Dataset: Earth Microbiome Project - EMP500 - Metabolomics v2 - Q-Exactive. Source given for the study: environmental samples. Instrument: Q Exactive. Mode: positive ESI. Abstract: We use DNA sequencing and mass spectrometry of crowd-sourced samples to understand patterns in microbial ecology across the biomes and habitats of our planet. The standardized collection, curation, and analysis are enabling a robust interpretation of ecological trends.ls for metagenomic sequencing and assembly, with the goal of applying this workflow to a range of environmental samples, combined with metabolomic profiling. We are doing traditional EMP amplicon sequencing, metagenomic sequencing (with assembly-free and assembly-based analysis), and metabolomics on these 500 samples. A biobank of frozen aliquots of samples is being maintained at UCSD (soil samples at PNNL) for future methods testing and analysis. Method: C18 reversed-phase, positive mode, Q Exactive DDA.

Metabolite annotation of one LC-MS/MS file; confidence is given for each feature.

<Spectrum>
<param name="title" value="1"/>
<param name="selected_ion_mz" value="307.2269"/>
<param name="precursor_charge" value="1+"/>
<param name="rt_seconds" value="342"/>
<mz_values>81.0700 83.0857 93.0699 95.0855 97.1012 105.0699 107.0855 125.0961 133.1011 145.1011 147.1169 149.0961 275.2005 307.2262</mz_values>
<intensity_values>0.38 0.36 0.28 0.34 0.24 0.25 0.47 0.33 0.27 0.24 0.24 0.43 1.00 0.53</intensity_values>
<ion>"C6H9+" "C6H11+" "C7H9+" "C7H11+" "C7H13+" "C8H9+" "C8H11+" "C8H13O+" "" "C11H13+" "" "C10H13O+" "C18H27O2+ loss of CH4O" "C19H31O3+ (precursor)"</ion>
</Spectrum>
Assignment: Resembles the [M+H-2H2O]+ spectrum of FA 18:2;O3 (m/z 293.2111); the precursor differs by +CH2. That gives C19H31O3+. Suggests one more CH2 (methylated form or homolog). The scaffold is a hypothesis.

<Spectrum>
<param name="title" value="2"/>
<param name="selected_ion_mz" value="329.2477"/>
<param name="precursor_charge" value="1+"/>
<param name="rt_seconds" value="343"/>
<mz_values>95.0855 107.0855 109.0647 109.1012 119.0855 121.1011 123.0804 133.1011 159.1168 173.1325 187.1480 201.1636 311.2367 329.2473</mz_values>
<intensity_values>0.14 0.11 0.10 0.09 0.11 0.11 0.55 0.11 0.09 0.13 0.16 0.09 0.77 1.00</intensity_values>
<ion>"C7H11+" "C8H11+" "C7H9O+" "C8H13+" "C9H11+" "" "C8H11O+" "" "C12H15+" "C13H17+" "C14H19+" "C15H21+" "C22H31O+ loss of H2O" "C22H33O2+ (precursor)"</ion>
</Spectrum>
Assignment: Composition C22H33O2+; not identified further. (p = 1.00)

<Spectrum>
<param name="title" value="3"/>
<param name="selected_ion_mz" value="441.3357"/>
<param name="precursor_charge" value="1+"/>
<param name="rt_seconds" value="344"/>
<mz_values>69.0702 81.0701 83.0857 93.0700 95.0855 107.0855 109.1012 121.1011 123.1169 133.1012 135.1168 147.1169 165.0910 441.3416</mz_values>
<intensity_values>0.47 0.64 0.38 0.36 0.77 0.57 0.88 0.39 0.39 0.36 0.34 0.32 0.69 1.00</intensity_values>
<ion>"C5H9+" "C6H9+" "C6H11+" "C7H9+" "C7H11+" "C8H11+" "C8H13+" "" "C9H15+" "" "" "" "" ""</ion>
</Spectrum>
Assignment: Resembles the [M+H]+ spectrum of Ergosterol peroxide (CC(C)C(C)C=CC(C)C1CCC2C1(C)CCC1C23C=CC2(CC(O)CCC12C)OO3, m/z 429.3363); the precursor differs by +C. Likely C29H44O3, observed as [M+H]+. The link is tentative.

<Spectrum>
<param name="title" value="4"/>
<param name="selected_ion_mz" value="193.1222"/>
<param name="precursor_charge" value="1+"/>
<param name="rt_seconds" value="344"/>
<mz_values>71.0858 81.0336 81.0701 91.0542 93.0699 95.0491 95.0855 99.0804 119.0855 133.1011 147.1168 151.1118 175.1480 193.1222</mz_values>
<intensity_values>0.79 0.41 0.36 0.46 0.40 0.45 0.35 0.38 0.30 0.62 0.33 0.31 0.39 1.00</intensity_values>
<ion>"C5H11+" "C5H5O+" "C6H9+" "C7H7+" "C7H9+" "C6H7O+ loss of C6H10O" "C7H11+ loss of C5H6O2" "C6H11O+ loss of C6H6O" "C9H11+ loss of C3H6O2" "" "" "C10H15O+ loss of C2H2O" "" "C12H17O2+ (precursor)"</ion>
</Spectrum>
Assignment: Composition C12H17O2+; not identified further. (p = 0.99)

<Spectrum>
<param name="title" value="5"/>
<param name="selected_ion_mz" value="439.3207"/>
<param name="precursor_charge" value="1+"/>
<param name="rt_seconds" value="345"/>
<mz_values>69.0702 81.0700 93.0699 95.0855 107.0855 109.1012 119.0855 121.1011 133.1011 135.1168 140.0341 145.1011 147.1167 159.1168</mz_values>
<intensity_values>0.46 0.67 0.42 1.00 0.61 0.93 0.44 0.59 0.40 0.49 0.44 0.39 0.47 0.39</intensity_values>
<ion>"C5H9+" "C6H9+" "C7H9+" "C7H11+" "C8H11+" "C8H13+" "C9H11+" "" "" "" "" "C11H13+" "" "C12H15+"</ion>
</Spectrum>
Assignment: Composition C29H43O3+; not identified further. (p = 0.99)

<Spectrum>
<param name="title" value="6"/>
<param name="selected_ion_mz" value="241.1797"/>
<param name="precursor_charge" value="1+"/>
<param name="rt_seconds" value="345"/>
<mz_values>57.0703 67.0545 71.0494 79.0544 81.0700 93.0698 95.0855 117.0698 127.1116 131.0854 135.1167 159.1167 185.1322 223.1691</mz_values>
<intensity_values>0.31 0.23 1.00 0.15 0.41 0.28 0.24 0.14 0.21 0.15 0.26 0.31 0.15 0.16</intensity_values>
<ion>"C4H9+" "C5H7+" "C4H7O+" "C6H7+" "C6H9+" "C7H9+" "C7H11+" "C9H9+" "C8H15O+" "C10H11+" "" "C12H15+ loss of C2H10O3" "" "C14H23O2+ loss of H2O"</ion>
</Spectrum>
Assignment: Composition C14H25O3+; not identified further. (p = 0.99)

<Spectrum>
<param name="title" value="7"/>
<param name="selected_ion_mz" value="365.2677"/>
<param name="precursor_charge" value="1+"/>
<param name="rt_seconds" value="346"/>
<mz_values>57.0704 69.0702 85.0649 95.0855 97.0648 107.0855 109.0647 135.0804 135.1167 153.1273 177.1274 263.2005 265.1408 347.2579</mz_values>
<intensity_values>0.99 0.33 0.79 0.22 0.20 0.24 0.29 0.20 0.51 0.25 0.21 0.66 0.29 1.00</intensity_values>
<ion>"C4H9+" "C5H9+" "C5H9O+" "C7H11+" "C6H9O+" "C8H11+" "C7H9O+" "C9H11O+" "" "C10H17O+" "C12H17O+" "C17H27O2+" "" "C22H35O3+ loss of H2O"</ion>
</Spectrum>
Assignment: Composition C22H37O4+; not identified further. (p = 0.99)

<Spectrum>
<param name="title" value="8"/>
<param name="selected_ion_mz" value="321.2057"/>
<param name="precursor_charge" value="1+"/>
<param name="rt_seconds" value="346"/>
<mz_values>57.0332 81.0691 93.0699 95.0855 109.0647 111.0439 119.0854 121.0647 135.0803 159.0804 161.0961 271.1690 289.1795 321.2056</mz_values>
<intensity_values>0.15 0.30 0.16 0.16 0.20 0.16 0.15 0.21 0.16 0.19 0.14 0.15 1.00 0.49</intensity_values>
<ion>"C3H5O+" "C6H9+" "C7H9+" "C7H11+" "C7H9O+" "C6H7O2+" "C9H11+" "C8H9O+" "C9H11O+" "C11H11O+" "C11H13O+" "C18H23O2+ loss of CH6O2" "C18H25O3+ loss of CH4O" "C19H29O4+ (precursor)"</ion>
</Spectrum>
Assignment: Composition C19H29O4+; not identified further. (p = 1.00).
Structure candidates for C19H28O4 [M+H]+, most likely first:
CCC(=O)C=CC1=C(CCCCCCCC(=O)OC)C(=O)CC1 (0.11)
CCC1=C(C=CC(=O)CCCCCCCC(=O)OC)CCC1=O (0.08)
other (0.81)

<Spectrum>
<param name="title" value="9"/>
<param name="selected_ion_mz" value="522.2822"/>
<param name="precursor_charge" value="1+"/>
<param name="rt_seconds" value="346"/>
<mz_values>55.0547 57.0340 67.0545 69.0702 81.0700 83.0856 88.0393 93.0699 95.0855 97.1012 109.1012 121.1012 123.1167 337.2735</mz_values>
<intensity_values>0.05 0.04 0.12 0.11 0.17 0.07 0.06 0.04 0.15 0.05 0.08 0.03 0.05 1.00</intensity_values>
<ion>"C4H7+" "C3H5O+" "C5H7+" "C5H9+" "C6H9+" "C6H11+" "C3H6NO2+" "C7H9+" "C7H11+" "C7H13+" "C8H13+" "" "C9H15+" "C21H37O3+"</ion>
</Spectrum>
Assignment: Composition C24H45NO9P+; not identified further. (p = 0.99)

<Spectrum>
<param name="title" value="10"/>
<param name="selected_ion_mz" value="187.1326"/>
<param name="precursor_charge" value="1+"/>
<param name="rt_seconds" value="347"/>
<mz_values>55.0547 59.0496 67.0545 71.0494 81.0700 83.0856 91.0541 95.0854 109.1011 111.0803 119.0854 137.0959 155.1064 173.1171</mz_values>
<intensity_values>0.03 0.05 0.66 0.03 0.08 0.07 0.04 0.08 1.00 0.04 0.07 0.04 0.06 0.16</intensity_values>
<ion>"" "C3H7O+" "C5H7+" "" "C6H9+" "C6H11+" "" "C7H11+ loss of C3H8O3" "C8H13+ loss of C2H6O3" "" "C9H11+ loss of CH8O3" "C9H13O+ loss of CH6O2" "C9H15O2+ loss of CH4O" "C9H17O3+ loss of CH2"</ion>
</Spectrum>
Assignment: Composition C10H19O3+; not identified further. (p = 1.00)

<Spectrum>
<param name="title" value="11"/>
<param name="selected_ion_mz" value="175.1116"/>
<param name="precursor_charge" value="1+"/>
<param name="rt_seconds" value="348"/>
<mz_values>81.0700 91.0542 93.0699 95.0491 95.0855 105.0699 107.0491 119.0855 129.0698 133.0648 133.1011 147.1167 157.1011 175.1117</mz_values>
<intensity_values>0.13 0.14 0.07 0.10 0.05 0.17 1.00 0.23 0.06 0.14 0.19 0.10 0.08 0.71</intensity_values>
<ion>"C6H9+ loss of C6H6O" "C7H7+ loss of C5H8O" "C7H9+ loss of C5H6O" "C6H7O+ loss of C6H8" "C7H11+ loss of C5H4O" "C8H9+ loss of C4H6O" "C7H7O+ loss of C5H8" "C9H11+ loss of C3H4O" "C10H9+ loss of C2H6O" "C9H9O+ loss of C3H6" "" "" "C12H13+ loss of H2O" "C12H15O+ (precursor)"</ion>
</Spectrum>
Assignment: Composition C12H15O+; not identified further. (p = 1.00)

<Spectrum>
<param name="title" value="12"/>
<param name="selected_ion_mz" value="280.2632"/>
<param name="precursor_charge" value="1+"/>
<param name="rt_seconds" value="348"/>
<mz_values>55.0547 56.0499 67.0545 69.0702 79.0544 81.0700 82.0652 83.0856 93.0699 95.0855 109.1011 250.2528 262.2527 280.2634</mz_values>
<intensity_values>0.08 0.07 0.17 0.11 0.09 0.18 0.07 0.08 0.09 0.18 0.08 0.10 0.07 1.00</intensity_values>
<ion>"C4H7+" "C3H6N+" "C5H7+" "C5H9+" "C6H7+" "C6H9+" "C5H8N+" "C6H11+" "C7H9+" "C7H11+" "C8H13+" "C17H32N+ loss of CH2O" "C18H32N+ loss of H2O" "C18H34NO+ (precursor)"</ion>
</Spectrum>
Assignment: Composition C18H34NO+; not identified further. (p = 0.99)
